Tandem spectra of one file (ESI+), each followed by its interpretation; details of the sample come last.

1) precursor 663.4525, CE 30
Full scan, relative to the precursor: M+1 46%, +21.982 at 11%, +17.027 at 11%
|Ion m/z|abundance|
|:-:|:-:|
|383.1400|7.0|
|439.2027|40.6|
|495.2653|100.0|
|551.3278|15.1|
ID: Unassigned. Retention 6.3 min.

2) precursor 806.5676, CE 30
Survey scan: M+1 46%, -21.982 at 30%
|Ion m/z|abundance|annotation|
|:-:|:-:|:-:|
|86.0969|6.9|C5H12N+|
|184.0732|100.0|C5H15NO4P+|
ID: Lipid PC 38:6 (C46H80NO8P, [M+H]+); chains and positions are not fixed. Estimated probability 0.97. Retention 6.3 min.

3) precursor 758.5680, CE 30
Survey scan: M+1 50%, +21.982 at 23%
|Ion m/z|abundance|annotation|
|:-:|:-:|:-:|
|86.0969|5.2|C5H12N+|
|184.0732|100.0|C5H15NO4P+|
ID: Lipid PC 34:2 (C42H80NO8P, [M+H]+); chains and positions are not fixed. Estimated probability 0.99. Retention 6.3 min.

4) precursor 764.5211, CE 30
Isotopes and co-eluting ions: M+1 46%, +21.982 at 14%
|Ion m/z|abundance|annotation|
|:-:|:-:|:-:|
|57.0705|69.6|C4H9+|
|67.0548|58.5|C5H7+|
|71.0861|63.9|C5H11+|
|81.0704|78.6|C6H9+|
|83.0860|44.0|C6H11+|
|85.1016|53.0|C6H13+|
|91.0546|68.1|C7H7+|
|93.0703|60.5|C7H9+|
|95.0859|100.0|C7H11+|
|105.0701|47.3|C8H9+|
|109.1014|54.0|C8H13+|
|119.0856|47.6|C9H11+|
|131.0854|53.7|C10H11+|
|623.5022|90.6||
ID: [M+H]+ of PE 38:6, C43H74NO8P (rule-based lipid annotation). Retention 6.3 min.

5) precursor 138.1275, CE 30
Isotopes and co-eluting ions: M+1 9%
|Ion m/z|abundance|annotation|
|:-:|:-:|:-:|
|79.0546|2.4|C6H7+ (C3H9N lost)|
|81.0703|3.1|C6H9+ (C3H7N lost)|
|82.0655|4.4|C5H8N+ (C4H8 lost)|
|93.0703|9.2|C7H9+ (C2H7N lost)|
|96.0812|4.6|C6H10N+ (C3H6 lost)|
|105.0702|3.4||
|110.0966|1.8||
|121.1012|46.9|C9H13+ (NH3 lost)|
|123.1043|1.6||
|138.1276|100.0|precursor|
ID: Composition C9H16N+; not identified further. Estimated probability 1.00. Retention 6.3 min.

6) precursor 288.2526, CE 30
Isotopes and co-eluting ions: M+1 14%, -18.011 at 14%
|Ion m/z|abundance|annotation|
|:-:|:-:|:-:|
|70.0657|7.5|C4H8N+|
|88.0761|71.2|C4H10NO+|
|106.0865|100.0|C4H12NO2+|
|226.2525|5.7||
|227.2001|38.7|C14H27O2+ (C2H7NO lost)|
|270.2422|4.1|C16H32NO2+ (H2O lost)|
|288.2529|9.3|precursor|
ID: Lauryl diethanolamide, C16H33NO3, [M+H]+, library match (level 2). SMILES C(CCCCCCCC)CCC(=O)N(CCO)CCO Branching and double-bond position are not determined by this spectrum. Retention 6.3 min.

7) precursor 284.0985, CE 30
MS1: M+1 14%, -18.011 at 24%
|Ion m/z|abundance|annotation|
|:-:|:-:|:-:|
|136.0617|100.0|C5H6N5+|
ID: C10H14N5O5+; most likely C10H13N5O5 as [M+H]+. No structure assigned. Estimated probability 0.96. Retention 6.3 min.

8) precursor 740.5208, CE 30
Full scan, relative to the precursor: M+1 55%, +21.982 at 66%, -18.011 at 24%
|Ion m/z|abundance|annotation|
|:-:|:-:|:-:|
|57.0705|28.2||
|67.0548|17.7||
|71.0861|26.2||
|81.0704|28.4||
|85.1016|18.4||
|91.0546|20.1|C7H7+|
|95.0859|38.7|C7H11+|
|105.0701|16.0|C8H9+|
|109.1014|21.8|C8H13+|
|119.0856|23.2|C9H11+|
|133.1011|18.6|C10H13+|
|203.1792|16.2|C15H23+|
|313.2732|100.0|C19H37O3+|
|599.5020|25.5|C39H67O4+|
ID: [M+H]+ of C41H74NO8P. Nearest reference: PE 36:4; the fit is partial. Retention 6.3 min.

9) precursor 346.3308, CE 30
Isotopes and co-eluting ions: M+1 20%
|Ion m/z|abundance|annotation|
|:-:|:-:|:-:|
|57.0706|0.6|C4H9+|
|70.0657|0.6|C4H8N+|
|88.0761|1.3|C4H10NO+|
|114.0915|0.8|C6H12NO+|
|132.1019|6.9|C6H14NO2+|
|150.1124|10.6|C6H16NO3+|
|284.2944|6.4|C18H38NO+ (C2H6O2 lost)|
|302.3049|3.1|C18H40NO2+ (C2H4O lost)|
|328.3205|0.6|C20H42NO2+ (H2O lost)|
|346.3311|100.0|precursor|
ID: C20H44NO3+; most likely C20H44NO3 as [M]+. No structure assigned. Estimated probability 0.91. Retention 6.3 min.
Structure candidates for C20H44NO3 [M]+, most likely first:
- 0.50 tris(2-hydroxyethyl)-tetradecylazanium, CCCCCCCCCCCCCC[N+](CCO)(CCO)CCO
- 0.50 other

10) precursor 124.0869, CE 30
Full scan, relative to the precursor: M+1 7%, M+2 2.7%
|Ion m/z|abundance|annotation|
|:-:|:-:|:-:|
|66.0344|0.7|C4H4N+ (C2H6N2 lost)|
|81.0533|0.6||
|83.0609|11.6|C4H7N2+ (C2H3N lost)|
|107.0607|2.6|C6H7N2+ (NH3 lost)|
|124.0870|100.0|precursor|
ID: Composition C6H10N3+; not identified further. Estimated probability 0.99. Retention 6.4 min.

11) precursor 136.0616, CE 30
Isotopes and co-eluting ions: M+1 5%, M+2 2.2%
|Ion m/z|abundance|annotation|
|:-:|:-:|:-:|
|94.0404|1.4|C4H4N3+ (CH2N2 lost)|
|119.0353|4.1|C5H3N4+ (NH3 lost)|
|136.0617|100.0|precursor|
ID: Composition C5H6N5+; not identified further. Estimated probability 1.00. Retention 6.4 min.

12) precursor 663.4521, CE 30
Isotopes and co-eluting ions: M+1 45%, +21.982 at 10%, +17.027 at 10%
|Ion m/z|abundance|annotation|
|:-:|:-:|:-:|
|57.0705|3.2||
|383.1400|7.0|C22H24O4P+|
|439.2027|40.6|C26H32O4P+|
|495.2653|100.0|C30H40O4P+|
|551.3278|15.5|C34H48O4P+|
ID: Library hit: Tris(2,4-di-tert-butylphenyl)phosphate; C42H63O4P; [M+H]+; CC(C)(C)c1ccc(OP(=O)(Oc2ccc(C(C)(C)C)cc2C(C)(C)C)Oc2ccc(C(C)(C)C)cc2C(C)(C)C)c(C(C)(C)C)c1. Belongs to Organic phosphoric acids and derivatives. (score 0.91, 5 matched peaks). Retention 6.4 min.

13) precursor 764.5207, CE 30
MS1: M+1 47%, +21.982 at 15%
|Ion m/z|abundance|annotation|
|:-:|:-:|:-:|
|57.0705|73.9|C4H9+|
|67.0548|63.8|C5H7+|
|71.0861|68.8|C5H11+|
|79.0547|45.3|C6H7+|
|81.0704|81.2|C6H9+|
|83.0860|44.8|C6H11+|
|85.1016|48.1|C6H13+|
|91.0547|63.7|C7H7+|
|93.0703|60.2|C7H9+|
|95.0859|100.0|C7H11+|
|109.1014|53.3|C8H13+|
|119.0856|45.7|C9H11+|
|131.0855|53.3|C10H11+|
|623.5024|78.4||
ID: Lipid: PE 38:6 (C43H74NO8P, [M+H]+). Retention 6.4 min.

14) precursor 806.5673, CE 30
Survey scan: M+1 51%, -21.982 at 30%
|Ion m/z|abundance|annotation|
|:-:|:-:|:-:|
|86.0969|5.8|C5H12N+|
|184.0732|100.0|C5H15NO4P+|
ID: Lipid PC 38:6 (C46H80NO8P, [M+H]+); chains and positions are not fixed. Estimated probability 0.97. Retention 6.4 min.

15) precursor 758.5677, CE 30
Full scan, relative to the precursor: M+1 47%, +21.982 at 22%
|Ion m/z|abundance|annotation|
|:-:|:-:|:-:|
|86.0969|5.2|C5H12N+|
|184.0732|100.0|C5H15NO4P+|
ID: Lipid PC 34:2 (C42H80NO8P, [M+H]+); chains and positions are not fixed. Estimated probability 0.99. Retention 6.4 min.

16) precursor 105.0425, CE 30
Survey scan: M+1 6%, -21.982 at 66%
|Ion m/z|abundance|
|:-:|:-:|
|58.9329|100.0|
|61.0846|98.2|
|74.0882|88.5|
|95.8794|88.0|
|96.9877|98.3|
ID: Not annotated. Retention 6.4 min.

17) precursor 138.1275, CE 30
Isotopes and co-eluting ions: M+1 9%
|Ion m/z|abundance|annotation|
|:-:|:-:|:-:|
|58.0657|2.1|C3H8N+ (C6H8 lost)|
|79.0547|2.4|C6H7+ (C3H9N lost)|
|81.0703|1.9|C6H9+ (C3H7N lost)|
|82.0655|1.9|C5H8N+ (C4H8 lost)|
|93.0703|8.7|C7H9+ (C2H7N lost)|
|96.0811|4.9|C6H10N+ (C3H6 lost)|
|105.0701|3.1||
|121.1012|46.9|C9H13+ (NH3 lost)|
|138.1276|100.0|precursor|
ID: Composition C9H16N+; not identified further. Estimated probability 1.00. Retention 6.4 min.

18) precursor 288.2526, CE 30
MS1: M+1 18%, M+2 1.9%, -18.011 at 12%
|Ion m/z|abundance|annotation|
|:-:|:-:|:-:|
|70.0657|7.1|C4H8N+|
|88.0762|71.5|C4H10NO+|
|106.0866|100.0|C4H12NO2+|
|226.2526|5.8||
|227.2003|38.9|C14H27O2+ (C2H7NO lost)|
|270.2423|3.7|C16H32NO2+ (H2O lost)|
|288.2530|10.6|precursor|
ID: Level 2: Lauryl diethanolamide | C16H33NO3 | [M+H]+ | CCCCCCCCCCCC(=O)N(CCO)CCO Chain, branch and double-bond positions are not determined. Compound class: Lipids and lipid-like molecules / Fatty Acyls. Retention 6.4 min.

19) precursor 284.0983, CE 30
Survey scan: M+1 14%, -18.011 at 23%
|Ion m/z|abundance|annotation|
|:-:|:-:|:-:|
|136.0617|100.0|C5H6N5+|
|284.0986|3.4|precursor|
ID: C10H14N5O5+; most likely C10H13N5O5 as [M+H]+. No structure assigned. Likely class: Purine nucleosides. Estimated probability 0.99. Retention 6.4 min.

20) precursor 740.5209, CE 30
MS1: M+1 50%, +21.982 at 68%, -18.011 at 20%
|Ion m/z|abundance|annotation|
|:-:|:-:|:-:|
|57.0705|24.6|C4H9+|
|67.0548|17.7|C5H7+|
|71.0861|25.4|C5H11+|
|81.0704|27.4|C6H9+|
|83.0860|17.7|C6H11+|
|85.1016|18.6|C6H13+|
|91.0546|21.8|C7H7+|
|95.0859|38.8|C7H11+|
|109.1014|20.0|C8H13+|
|119.0856|25.0|C9H11+|
|133.1010|18.6|C10H13+|
|203.1792|16.4|C15H23+|
|313.2732|100.0|C19H37O3+|
|599.5021|24.3|C39H67O4+|
ID: Composition C41H75NO8P+; not identified further. Likely class: Glycerophospholipids. Estimated probability 1.00. Retention 6.4 min.

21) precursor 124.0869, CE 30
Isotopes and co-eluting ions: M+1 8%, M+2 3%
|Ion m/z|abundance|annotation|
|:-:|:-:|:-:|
|66.0344|0.5|C4H4N+ (C2H6N2 lost)|
|83.0609|12.0|C4H7N2+ (C2H3N lost)|
|107.0606|3.1|C6H7N2+ (NH3 lost)|
|107.0858|0.8||
|124.0870|100.0|precursor|
ID: Composition C6H10N3+; not identified further. Estimated probability 0.99. Retention 6.4 min.

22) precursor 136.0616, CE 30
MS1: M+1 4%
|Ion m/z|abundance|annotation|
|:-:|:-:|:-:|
|94.0404|1.9|C4H4N3+ (CH2N2 lost)|
|119.0352|4.5|C5H3N4+ (NH3 lost)|
|136.0616|100.0|precursor|
ID: Composition C5H6N5+; not identified further. Estimated probability 1.00. Retention 6.4 min.

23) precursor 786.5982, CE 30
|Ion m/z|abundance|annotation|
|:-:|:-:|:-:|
|86.0969|5.7|C5H12N+|
|120.9662|16.4||
|164.0081|14.5||
|184.0732|100.0|C5H15NO4P+|
|623.5024|3.7||
|645.4844|14.1|C36H70O7P+|
ID: Composition C44H85NO8P+; not identified further. Estimated probability 0.93. Retention 6.4 min.

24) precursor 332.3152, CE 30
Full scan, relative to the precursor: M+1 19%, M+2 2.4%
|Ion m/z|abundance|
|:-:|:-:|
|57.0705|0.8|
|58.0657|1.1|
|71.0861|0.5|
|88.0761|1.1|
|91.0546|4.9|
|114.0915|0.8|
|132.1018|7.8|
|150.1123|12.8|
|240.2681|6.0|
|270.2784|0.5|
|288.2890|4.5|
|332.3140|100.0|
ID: No annotation. Retention 6.4 min.

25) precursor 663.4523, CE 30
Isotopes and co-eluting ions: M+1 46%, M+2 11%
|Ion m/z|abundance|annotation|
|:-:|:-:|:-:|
|383.1397|7.0|C22H24O4P+|
|439.2024|39.7|C26H32O4P+|
|495.2650|100.0|C30H40O4P+|
|551.3273|15.6|C34H48O4P+|
ID: Tris(2,4-di-tert-butylphenyl)phosphate, C42H63O4P, [M+H]+, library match (level 2). SMILES CC(C)(C)c1ccc(OP(=O)(Oc2ccc(C(C)(C)C)cc2C(C)(C)C)Oc2ccc(C(C)(C)C)cc2C(C)(C)C)c(C(C)(C)C)c1. Retention 6.4 min.

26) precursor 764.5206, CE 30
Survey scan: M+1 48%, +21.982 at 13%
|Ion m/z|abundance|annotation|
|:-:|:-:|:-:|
|57.0705|60.4|C4H9+|
|67.0548|54.8|C5H7+|
|71.0861|67.1|C5H11+|
|79.0547|48.4|C6H7+|
|81.0704|78.9|C6H9+|
|85.1016|45.0|C6H13+|
|91.0546|64.6|C7H7+|
|93.0703|56.6|C7H9+|
|95.0859|95.4|C7H11+|
|105.0701|42.5|C8H9+|
|109.1014|56.2|C8H13+|
|119.0856|45.3|C9H11+|
|131.0854|52.6|C10H11+|
|623.5022|100.0||
ID: phosphatidylethanolamine; PE 38:6; C43H74NO8P; [M+H]+. Sum composition; the individual chains are not resolved. Retention 6.5 min.

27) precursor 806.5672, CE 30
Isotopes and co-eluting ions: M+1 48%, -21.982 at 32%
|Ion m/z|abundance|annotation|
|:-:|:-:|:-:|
|86.0969|6.6|C5H12N+|
|184.0732|100.0|C5H15NO4P+|
ID: Lipid PC 38:6 (C46H80NO8P, [M+H]+); chains and positions are not fixed. Estimated probability 0.97. Retention 6.5 min.

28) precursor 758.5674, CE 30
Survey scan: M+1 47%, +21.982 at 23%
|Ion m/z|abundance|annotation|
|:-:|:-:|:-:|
|86.0969|5.1|C5H12N+|
|184.0732|100.0|C5H15NO4P+|
ID: Lipid PC 34:2 (C42H80NO8P, [M+H]+); chains and positions are not fixed. Estimated probability 0.99. Retention 6.5 min.

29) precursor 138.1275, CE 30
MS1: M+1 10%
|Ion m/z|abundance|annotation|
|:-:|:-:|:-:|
|58.0658|2.3|C3H8N+ (C6H8 lost)|
|79.0548|2.7|C6H7+ (C3H9N lost)|
|81.0704|1.7||
|82.0656|2.9|C5H8N+ (C4H8 lost)|
|93.0702|7.8|C7H9+ (C2H7N lost)|
|96.0811|4.5|C6H10N+ (C3H6 lost)|
|105.0701|3.7||
|121.1013|48.6|C9H13+ (NH3 lost)|
|123.1046|1.6||
|138.1276|100.0|precursor|
ID: Composition C9H16N+; not identified further. Estimated probability 1.00. Retention 6.5 min.

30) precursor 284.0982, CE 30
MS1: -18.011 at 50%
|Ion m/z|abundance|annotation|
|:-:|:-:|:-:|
|136.0617|100.0|C5H6N5+|
|266.0884|3.1||
|284.0983|3.3|precursor|
ID: C10H14N5O5+; most likely C10H13N5O5 as [M+H]+. No structure assigned. Likely class: Purine nucleosides. Estimated probability 0.99. Retention 6.5 min.

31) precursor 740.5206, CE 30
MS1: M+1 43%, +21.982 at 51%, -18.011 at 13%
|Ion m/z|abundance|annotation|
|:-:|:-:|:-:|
|57.0705|27.1||
|67.0548|17.4||
|71.0861|25.5||
|81.0704|31.1||
|83.0860|18.1||
|85.1016|17.8||
|91.0546|21.6|C7H7+|
|95.0859|40.6|C7H11+|
|105.0702|17.3|C8H9+|
|109.1014|21.6|C8H13+|
|119.0856|23.9|C9H11+|
|203.1792|17.0|C15H23+|
|313.2732|100.0|C19H37O3+|
|599.5024|23.2|C39H67O4+|
ID: Tentative: PE 36:4 (C41H74NO8P, [M+H]+). Only the total of carbons and double bonds is known. Retention 6.5 min.

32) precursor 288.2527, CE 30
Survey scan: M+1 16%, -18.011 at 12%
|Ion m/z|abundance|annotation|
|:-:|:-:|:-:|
|70.0657|7.0|C4H8N+|
|88.0761|73.2|C4H10NO+|
|106.0865|100.0|C4H12NO2+|
|226.2525|6.1||
|227.2001|39.5|C14H27O2+ (C2H7NO lost)|
|270.2424|3.8|C16H32NO2+ (H2O lost)|
|288.2527|9.4|precursor|
ID: Level 2: Lauryl diethanolamide | C16H33NO3 | [M+H]+ | CCCCCCCCCCCC(=O)N(CCO)CCO Branching and double-bond position are not determined by this spectrum. Retention 6.5 min.

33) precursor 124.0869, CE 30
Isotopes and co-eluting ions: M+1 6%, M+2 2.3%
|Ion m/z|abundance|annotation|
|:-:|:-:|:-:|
|83.0608|10.6|C4H7N2+ (C2H3N lost)|
|107.0605|2.5|C6H7N2+ (NH3 lost)|
|107.0856|0.7||
|124.0870|100.0|precursor|
ID: Composition C6H10N3+; not identified further. Estimated probability 1.00. Retention 6.5 min.

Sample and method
Sample origin: Mus musculus
Mass spectrometer: Thermo Q Exactive HF-X Orbitrap
Material: Liver
Extract: acetonitrile/methanol/water 4/4/2
Genotype: wild type
Treatment: fed (control)
Method: HILIC positive mode
Sample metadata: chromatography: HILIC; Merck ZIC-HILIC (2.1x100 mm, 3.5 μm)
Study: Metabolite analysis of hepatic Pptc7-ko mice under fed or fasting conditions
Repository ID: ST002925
